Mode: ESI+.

{"SpectrumId": "F1", "PrecMz": 382.2802, "PrecursorCharge": "1+", "data": [[115.0758, 100, "C6H11O2+"], [117.0915, 43, "C6H13O2+"], [97.0656, 18, "C6H9O+"], [175.1336, 14, "C9H19O3+"], [231.1589, 9], [173.1171, 8, "C9H17O3+"], [99.0812, 4, "C6H11O+"], [246.8604, 4], [216.8133, 4], [79.0552, 3]]}
Interpretation: Likely formula C18H36O7 ([M+NH4]+, ion C18H40NO7+). Estimated probability 0.99. Retention time: 242 s.
Possible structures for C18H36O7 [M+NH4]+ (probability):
CC(O)COC(C)COC(C)COC(C)COC(C)COCC1CO1 (in silico) 0.07
CC(O)COC(C)COCC(C)OCC(C)OCC1COC(C)(C)O1 0.04
CC(=O)COCC(C)OCC(C)OCC(C)OCC(C)OCC(C)O (in silico) 0.03
none of these 0.86

{"SpectrumId": "F2", "PrecMz": 440.3227, "PrecursorCharge": "1+", "data": [[115.0758, 100, "C6H11O2+"], [117.0914, 85, "C6H13O2+"], [175.1333, 28, "C9H19O3+"], [97.0654, 21, "C6H9O+"], [233.1757, 13, "C12H25O4+"], [173.1171, 9, "C9H17O3+"], [231.1594, 8, "C12H23O4+"], [386.3196, 5], [189.8865, 5], [204.2123, 5]]}
Interpretation: Likely formula C21H42O8 ([M+NH4]+, ion C21H46NO8+). Estimated probability 0.97. Retention time: 260 s.
Possible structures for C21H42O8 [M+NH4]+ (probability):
CC(O)COC(C)COC(C)COC(C)COC(C)COC(C)COCC1CO1 (in silico) 0.13
none of these 0.87

{"SpectrumId": "F3", "PrecMz": 569.2543, "PrecursorCharge": "1+", "data": [[269.1174, 100, "C17H17O3+"], [215.1069, 48, "C14H15O2+"], [115.0546, 39, "C9H7+"], [361.1281, 29, "C19H21O7+"], [243.1019, 27, "C15H15O3+"], [121.0651, 27, "C8H9O+"], [327.1228, 26, "C19H19O5+"], [329.1013, 22], [465.1911, 22, "C27H29O7+"], [537.2261, 14], [91.0547, 12, "C7H7+"], [315.0869, 9, "C17H15O6+"], [569.2535, 8, "C35H37O7+ precursor"], [311.1268, 8], [433.1660, 7, "C26H25O6+"], [167.0703, 7, "C9H11O3+"], [285.1116, 6], [267.1024, 6, "C17H15O3+"], [200.0834, 6], [241.1244, 5], [237.0909, 5, "C16H13O2+"], [357.1491, 3], [153.0551, 3]]}
Interpretation: Likely formula C35H36O7 ([M+H]+, ion C35H37O7+). Estimated probability 0.91. Retention time: 495 s.

{"SpectrumId": "F4", "PrecMz": 577.2202, "PrecursorCharge": "1+", "data": [[269.1174, 100, "C17H17O3+"], [577.2205, 38, "C34H34NaO7+ precursor"], [309.1101, 31, "C17H18NaO4+"], [291.0991, 17, "C17H16NaO3+"], [115.0546, 9, "C9H7+"], [205.0473, 8, "C9H10NaO4+"], [91.0548, 5, "C7H7+"], [237.0912, 5, "C16H13O2+"], [153.0549, 4, "C8H9O3+"]]}
Interpretation: Likely formula C34H34O7 ([M+Na]+, ion C34H34NaO7+). Estimated probability 0.96. Retention time: 543 s.
Possible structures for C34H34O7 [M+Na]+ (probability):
COc1cc(OC)c2c(c1)OC(c1ccccc1)CC2OC1CC(c2ccccc2)Oc2cc(OC)cc(OC)c21 (in silico) 0.14
COc1cc(O)c(C(C=Cc2ccccc2)OC(C=Cc2ccccc2)c2c(O)cc(OC)cc2OC)c(OC)c1 (in silico) 0.04
none of these 0.82

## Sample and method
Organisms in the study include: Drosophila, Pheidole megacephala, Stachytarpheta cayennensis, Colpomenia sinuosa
MS platform: Q Exactive
Run details: extract: methanol-water (7:3); latitude and longitude as deposited: 21.62 N, 158.01 W; method: C18 reverse phase, positive mode, Q Exactive
Dataset: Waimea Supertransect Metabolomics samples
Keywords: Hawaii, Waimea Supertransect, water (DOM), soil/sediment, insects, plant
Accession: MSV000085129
